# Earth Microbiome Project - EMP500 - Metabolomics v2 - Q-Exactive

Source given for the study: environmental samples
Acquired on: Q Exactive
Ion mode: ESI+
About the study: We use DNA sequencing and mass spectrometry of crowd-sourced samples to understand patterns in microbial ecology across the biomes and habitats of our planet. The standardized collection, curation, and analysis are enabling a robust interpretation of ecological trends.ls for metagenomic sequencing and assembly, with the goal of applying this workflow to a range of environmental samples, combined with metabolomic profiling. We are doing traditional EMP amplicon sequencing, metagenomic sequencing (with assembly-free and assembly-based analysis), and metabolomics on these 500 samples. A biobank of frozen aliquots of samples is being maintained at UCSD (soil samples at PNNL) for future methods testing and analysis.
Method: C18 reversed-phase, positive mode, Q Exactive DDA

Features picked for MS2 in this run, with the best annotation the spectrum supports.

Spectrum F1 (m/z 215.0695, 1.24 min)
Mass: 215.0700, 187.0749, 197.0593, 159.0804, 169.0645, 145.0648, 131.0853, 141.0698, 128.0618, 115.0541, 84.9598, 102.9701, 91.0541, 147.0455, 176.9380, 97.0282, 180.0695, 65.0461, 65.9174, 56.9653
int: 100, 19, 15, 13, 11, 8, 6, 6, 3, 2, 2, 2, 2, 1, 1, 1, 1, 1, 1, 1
annotation: C13H11O3+ precursor, C12H11O2+, C13H9O2+, C11H11O+, C12H9O+, C10H9O+, C10H11+, C11H9+, C10H8+•, C9H7+, -, -, C7H7+, -, -, C5H5O2+, -, -, -, -
Composition C13H11O3+; not identified further.

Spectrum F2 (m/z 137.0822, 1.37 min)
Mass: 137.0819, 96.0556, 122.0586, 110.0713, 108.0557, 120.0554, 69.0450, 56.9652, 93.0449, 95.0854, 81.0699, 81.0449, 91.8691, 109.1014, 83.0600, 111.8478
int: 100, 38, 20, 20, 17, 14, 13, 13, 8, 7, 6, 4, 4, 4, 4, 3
annotation: C6H9N4+ precursor, C4H6N3+, C5H6N4+•, C5H8N3+, C5H6N3+, C6H6N3+, C3H5N2+, -, C5H5N2+, -, -, C4H5N2+, -, -, C4H7N2+, -
Composition C6H9N4+; not identified further.

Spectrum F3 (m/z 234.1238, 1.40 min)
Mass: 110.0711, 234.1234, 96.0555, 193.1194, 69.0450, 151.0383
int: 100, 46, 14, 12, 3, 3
annotation: C5H8N3+, C12H16N3O2+ precursor, C4H6N3+, -, -, -
Composition C12H16N3O2+; not identified further.

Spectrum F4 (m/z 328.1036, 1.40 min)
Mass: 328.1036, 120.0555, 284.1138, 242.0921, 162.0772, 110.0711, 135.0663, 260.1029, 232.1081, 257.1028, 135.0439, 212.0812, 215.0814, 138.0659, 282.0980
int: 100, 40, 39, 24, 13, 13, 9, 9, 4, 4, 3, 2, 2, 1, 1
annotation: C15H14N5O4+ precursor, C6H6N3+, C14H14N5O2+, C13H12N3O2+, C7H8N5+, C5H8N3+, C6H7N4+, C13H14N3O3+, C12H14N3O2+, C13H13N4O2+, C8H7O2+, C12H10N3O+, C12H11N2O2+, -, -
Ion C15H14N5O4+, likely [M+H]+ of C15H13N5O4; structure open.

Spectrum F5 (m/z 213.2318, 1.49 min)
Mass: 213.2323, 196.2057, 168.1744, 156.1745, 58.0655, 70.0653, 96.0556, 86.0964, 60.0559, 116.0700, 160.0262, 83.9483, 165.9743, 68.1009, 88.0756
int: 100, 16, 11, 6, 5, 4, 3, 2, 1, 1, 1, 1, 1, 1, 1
annotation: C13H29N2+ precursor, C13H26N+, C11H22N+, C10H22N+, C3H8N+, C4H8N+, -, C5H12N+, -, -, -, -, -, -, -
Ion C13H29N2+, likely [M+H]+ of C13H28N2; structure open. Likely class: Organonitrogen compounds.
Candidates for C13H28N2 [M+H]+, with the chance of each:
  N'-dec-9-enylpropane-1,3-diamine, C=CCCCCCCCCNCCCN (0.30)
  3-[(3R)-3-methylazecan-1-yl]propan-1-amine, CC1CCCCCCCN(CCCN)C1 (0.19)
  something else (0.51)

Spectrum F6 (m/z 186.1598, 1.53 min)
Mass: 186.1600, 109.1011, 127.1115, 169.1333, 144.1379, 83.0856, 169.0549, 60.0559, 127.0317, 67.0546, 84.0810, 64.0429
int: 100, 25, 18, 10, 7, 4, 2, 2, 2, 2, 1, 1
annotation: C9H20N3O+ precursor, C8H13+, C8H15O+, C9H17N2O+, C8H18NO+, C6H11+, -, -, -, C5H7+, C5H10N+, -
Ion C9H20N3O+, likely [M+H]+ of C9H19N3O; structure open.
Candidates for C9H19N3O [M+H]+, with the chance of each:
  2-(7-oxooctyl)guanidine, CC(=O)CCCCCCN=C(N)N (0.45)
  something else (0.55)

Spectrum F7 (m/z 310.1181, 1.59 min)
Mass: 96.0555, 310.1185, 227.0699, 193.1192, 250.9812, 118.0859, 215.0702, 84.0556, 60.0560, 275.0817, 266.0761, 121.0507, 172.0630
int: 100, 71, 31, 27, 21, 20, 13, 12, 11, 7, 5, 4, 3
annotation: C4H6N3+, C17H16N3O3+ precursor, C14H11O3+, -, -, -, C13H11O3+, C3H6N3+, -, C17H11N2O2+, -, -, -
Ion formula probably C17H16N3O3+. Another ion of the same compound would help confirm this.

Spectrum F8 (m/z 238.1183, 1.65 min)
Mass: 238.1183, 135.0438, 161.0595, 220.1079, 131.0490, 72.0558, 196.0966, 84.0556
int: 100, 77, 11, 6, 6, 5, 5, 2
annotation: C11H16N3O3+ precursor, C8H7O2+, C10H9O2+, C11H14N3O2+, C9H7O+, -, C10H14NO3+, -
Ion C11H16N3O3+, likely [M+H]+ of C11H15N3O3; structure open. Likely class: Benzodioxoles.
Candidates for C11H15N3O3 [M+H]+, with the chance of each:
  NC(N)=NCC(O)Cc1ccc2c(c1)OCO2 (in silico) (0.13)
  something else (0.87)

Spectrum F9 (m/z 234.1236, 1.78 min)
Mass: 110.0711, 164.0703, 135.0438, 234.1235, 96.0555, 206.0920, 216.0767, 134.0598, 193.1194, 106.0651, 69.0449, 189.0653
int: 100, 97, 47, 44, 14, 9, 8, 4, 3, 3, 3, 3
annotation: C5H8N3+, C9H10NO2+, C8H7O2+, C12H16N3O2+ precursor, C4H6N3+, C10H12N3O2+, -, -, -, -, -, -
Composition C12H16N3O2+; not identified further.
Candidates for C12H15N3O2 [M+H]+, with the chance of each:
  4-[(2-amino-1-methylimidazol-4-yl)methyl]-2-methoxyphenol, COc1cc(Cc2cn(C)c(N)n2)ccc1O (0.18)
  something else (0.82)

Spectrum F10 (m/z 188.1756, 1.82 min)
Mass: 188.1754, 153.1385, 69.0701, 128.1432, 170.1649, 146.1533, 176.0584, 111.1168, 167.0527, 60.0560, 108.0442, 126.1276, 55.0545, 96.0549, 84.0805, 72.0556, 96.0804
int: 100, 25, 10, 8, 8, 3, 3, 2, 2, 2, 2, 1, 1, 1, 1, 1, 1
annotation: C9H22N3O+ precursor, C9H17N2+, C5H9+, C8H18N+, C9H20N3+, C8H20NO+, -, C8H15+, -, -, -, -, -, -, -, -, -
Ion C9H22N3O+, likely [M+H]+ of C9H21N3O; structure open.

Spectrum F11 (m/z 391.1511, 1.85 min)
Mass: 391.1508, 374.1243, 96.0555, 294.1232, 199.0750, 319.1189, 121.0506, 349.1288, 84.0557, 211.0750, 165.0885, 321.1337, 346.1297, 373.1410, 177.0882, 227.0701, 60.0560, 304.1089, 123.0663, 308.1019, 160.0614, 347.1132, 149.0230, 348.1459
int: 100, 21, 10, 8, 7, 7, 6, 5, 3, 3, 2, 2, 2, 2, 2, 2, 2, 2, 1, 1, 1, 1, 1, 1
annotation: C20H19N6O3+ precursor, C20H16N5O3+, C4H6N3+, C17H16N3O2+, C13H11O2+, C18H15N4O2+, C5H5N4+, C19H17N4O3+, C3H6N3+, C14H11O2+, C6H9N6+, C18H17N4O2+, C19H16N5O2+, C20H17N6O2+, C7H9N6+, C14H11O3+, -, -, C5H7N4+, -, -, -, -, -
Ion C20H19N6O3+, likely [M+H]+ of C20H18N6O3; structure open.

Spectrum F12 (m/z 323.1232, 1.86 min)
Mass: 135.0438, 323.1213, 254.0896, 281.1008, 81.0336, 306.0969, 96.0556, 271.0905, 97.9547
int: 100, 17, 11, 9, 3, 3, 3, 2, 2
annotation: C8H7O2+, C15H19N2O6+ precursor, C11H14N2O5+•, C14H17O6+, -, -, -, -, -
Ion formula probably C15H19N2O6+.

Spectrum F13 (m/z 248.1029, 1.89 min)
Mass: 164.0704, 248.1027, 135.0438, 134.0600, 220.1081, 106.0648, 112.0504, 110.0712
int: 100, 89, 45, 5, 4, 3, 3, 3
annotation: C9H10NO2+, C12H14N3O3+ precursor, C8H7O2+, C8H8NO+, C11H14N3O2+, -, -, -
Ion formula probably C12H14N3O3+.

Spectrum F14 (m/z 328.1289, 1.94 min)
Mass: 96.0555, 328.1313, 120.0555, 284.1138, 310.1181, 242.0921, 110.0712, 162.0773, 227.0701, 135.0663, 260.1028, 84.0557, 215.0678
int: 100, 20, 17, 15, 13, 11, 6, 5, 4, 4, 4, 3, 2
annotation: C4H6N3+, C17H18N3O4+ precursor, C6H6N3+, -, C17H16N3O3+, C13H12N3O2+, C5H8N3+, -, C14H11O3+, -, -, -, -
Ion formula probably C17H18N3O4+.

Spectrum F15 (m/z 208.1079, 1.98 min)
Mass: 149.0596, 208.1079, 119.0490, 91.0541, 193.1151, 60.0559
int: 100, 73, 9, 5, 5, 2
annotation: C9H9O2+, C10H14N3O2+ precursor, C8H7O+, C7H7+, -, -
Ion C10H14N3O2+, likely [M+H]+ of C10H13N3O2; structure open.
Candidates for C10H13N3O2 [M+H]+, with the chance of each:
  Guabenxan, N=C(N)NCc1ccc2c(c1)OCCO2 (0.49)
  2-[2-(1,3-benzodioxol-5-yl)ethyl]guanidine, N=C(N)NCCc1ccc2c(c1)OCO2 (0.11)
  something else (0.40)

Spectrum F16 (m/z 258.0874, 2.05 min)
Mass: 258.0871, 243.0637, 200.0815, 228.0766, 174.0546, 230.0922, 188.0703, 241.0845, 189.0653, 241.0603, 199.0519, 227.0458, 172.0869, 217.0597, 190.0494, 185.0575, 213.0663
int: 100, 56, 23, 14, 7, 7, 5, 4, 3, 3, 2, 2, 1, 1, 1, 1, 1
annotation: C13H12N3O3+ precursor, C12H9N3O3+•, C11H10N3O+, C12H10N3O2+, C10H8NO2+, C12H12N3O2+, C11H10NO2+, -, C10H9N2O2+, C13H9N2O3+, -, -, -, -, -, -, -
Ion C13H12N3O3+, likely [M+H]+ of C13H11N3O3; structure open.

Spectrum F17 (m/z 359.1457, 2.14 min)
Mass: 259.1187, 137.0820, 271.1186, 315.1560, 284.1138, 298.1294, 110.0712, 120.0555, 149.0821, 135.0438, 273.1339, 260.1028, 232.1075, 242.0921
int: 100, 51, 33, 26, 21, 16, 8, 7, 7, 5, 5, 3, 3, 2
annotation: C13H15N4O2+, C6H9N4+, C14H15N4O2+, C15H19N6O2+, C14H14N5O2+, C15H16N5O2+, C5H8N3+, C6H6N3+, C7H9N4+, C8H7O2+, C14H17N4O2+, -, -, -
Composition C16H19N6O4+; not identified further. Another ion of the same compound would help confirm this.

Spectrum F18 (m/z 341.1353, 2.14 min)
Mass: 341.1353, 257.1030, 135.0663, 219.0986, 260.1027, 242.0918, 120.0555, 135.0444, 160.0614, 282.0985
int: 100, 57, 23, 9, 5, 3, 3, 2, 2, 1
annotation: C16H17N6O3+ precursor, C13H13N4O2+, C6H7N4+, C9H11N6O+, C13H14N3O3+, C13H12N3O2+, C6H6N3+, -, -, -
Ion C16H17N6O3+, likely [M+H]+ of C16H16N6O3; structure open. Likely class: Carboxylic acids and derivatives.
Candidates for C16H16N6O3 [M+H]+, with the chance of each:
  clathridimine, CN1C(=N)NC(=Nc2nc(Cc3ccc4c(c3)OCO4)cn2C)C1=O (0.45)
  something else (0.55)

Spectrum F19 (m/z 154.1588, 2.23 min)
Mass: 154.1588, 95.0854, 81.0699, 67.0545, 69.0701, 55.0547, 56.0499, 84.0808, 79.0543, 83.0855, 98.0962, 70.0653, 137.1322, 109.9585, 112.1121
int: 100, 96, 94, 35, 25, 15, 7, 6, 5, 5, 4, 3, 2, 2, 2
annotation: C10H20N+ precursor, C7H11+, C6H9+, C5H7+, C5H9+, C4H7+, C3H6N+, C5H10N+, C6H7+, C6H11+, -, -, -, -, -
Composition C10H20N+; not identified further.

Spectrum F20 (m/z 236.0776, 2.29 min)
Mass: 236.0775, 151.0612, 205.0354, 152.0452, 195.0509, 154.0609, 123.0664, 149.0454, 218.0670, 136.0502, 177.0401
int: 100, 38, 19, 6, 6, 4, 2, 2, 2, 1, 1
annotation: C9H10N5O3+ precursor, C6H7N4O+, C8H5N4O3+, C6H6N3O2+, C7H7N4O3+, C6H8N3O2+, C5H7N4+, C6H5N4O+, C9H8N5O2+, -, -
Ion C9H10N5O3+, likely [M+H]+ of C9H9N5O3; structure open.

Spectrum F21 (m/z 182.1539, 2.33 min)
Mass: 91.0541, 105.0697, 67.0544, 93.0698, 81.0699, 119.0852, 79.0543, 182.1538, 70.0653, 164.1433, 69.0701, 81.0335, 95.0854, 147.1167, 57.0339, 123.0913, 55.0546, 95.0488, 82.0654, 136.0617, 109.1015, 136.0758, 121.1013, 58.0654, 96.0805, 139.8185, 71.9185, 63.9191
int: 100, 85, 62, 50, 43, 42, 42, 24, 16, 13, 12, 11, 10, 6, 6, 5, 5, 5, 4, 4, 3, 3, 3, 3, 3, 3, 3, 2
annotation: C7H7+, C8H9+, C5H7+, C7H9+, C6H9+, C9H11+, C6H7+, C11H20NO+ precursor, C4H8N+, C11H18N+, C5H9+, C5H5O+, C7H11+, C11H15+, C3H5O+, -, C4H7+, C6H7O+, C5H8N+, -, -, -, -, -, -, -, -, -
Composition C11H20NO+; not identified further.

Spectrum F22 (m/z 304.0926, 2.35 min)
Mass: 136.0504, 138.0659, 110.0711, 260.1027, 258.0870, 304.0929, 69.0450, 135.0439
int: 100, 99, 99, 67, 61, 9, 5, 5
annotation: C6H6N3O+, C6H8N3O+, C5H8N3+, C13H14N3O3+, C13H12N3O3+, C14H14N3O5+ precursor, C3H5N2+, C8H7O2+
Ion C14H14N3O5+, likely [M+H]+ of C14H13N3O5; structure open. Likely class: Carboxylic acids and derivatives.
